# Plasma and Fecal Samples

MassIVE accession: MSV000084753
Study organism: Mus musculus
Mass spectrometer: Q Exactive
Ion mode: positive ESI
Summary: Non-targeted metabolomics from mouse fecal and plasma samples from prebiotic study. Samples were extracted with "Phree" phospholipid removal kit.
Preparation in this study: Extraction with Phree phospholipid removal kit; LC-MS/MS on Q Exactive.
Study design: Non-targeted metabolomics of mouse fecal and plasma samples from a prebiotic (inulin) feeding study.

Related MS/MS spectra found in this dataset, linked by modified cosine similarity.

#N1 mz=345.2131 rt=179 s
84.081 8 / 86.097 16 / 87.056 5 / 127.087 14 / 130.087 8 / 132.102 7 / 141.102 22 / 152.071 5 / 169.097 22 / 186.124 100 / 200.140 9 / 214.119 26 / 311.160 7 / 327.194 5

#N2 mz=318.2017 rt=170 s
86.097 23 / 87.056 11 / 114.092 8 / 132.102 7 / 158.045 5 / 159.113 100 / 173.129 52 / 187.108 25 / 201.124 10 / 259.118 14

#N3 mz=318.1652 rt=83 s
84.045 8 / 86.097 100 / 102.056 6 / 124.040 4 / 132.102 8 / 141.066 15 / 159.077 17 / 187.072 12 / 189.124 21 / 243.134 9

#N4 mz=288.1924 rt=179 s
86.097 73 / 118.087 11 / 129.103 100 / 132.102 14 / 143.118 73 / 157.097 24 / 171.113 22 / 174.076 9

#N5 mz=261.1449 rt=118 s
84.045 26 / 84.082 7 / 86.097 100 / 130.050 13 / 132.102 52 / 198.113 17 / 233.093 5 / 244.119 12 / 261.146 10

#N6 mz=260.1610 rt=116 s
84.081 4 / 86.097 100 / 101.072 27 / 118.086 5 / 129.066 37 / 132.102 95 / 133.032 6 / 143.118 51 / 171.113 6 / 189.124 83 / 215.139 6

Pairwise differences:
N3 vs N5: delta m/z 57.020, +C2H3NO
N3 vs N6: delta m/z 58.004, +C2H2O2
N4 vs N6: delta m/z 28.031, +C2H4
N2 vs N4: delta m/z 30.009, +CH2O
N1 vs N2: delta m/z 27.011, +CHN

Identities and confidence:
N5: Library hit: gamma-Glutamylleucine; C11H20N2O5; [M+H]+; CC(C)CC(NC(=O)CCC(N)C(=O)O)C(=O)O. Stereochemistry is not determined.
N3: Fragment formulas: 189.124 C8H17N2O3+, 159.077 C6H11N2O3+, 141.066 C6H9N2O2+, 86.097 C5H12N+. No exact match. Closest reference: gamma-Glutamylleucine, CC(C)CC(NC(=O)CCC(N)C(=O)O)C(=O)O ([M+H]+ 261.1445), shifted by +57.0215 (+C2H3NO). So [M+H]+ of C13H23N3O6. Treat the relationship as a lead only.
N6: C11H22N3O4+; most likely C11H21N3O4 as [M+H]+. No structure assigned.
N4: Fragments: 143.118 C7H15N2O+, 129.103 C6H13N2O+, 86.097 C5H12N+. C13H26N3O4+; most likely C13H25N3O4 as [M+H]+. No structure assigned. Confidence 0.98.
N2: Ion formula probably C14H28N3O5+.
N1: C15H29N4O5+; most likely C15H28N4O5 as [M+H]+. No structure assigned.
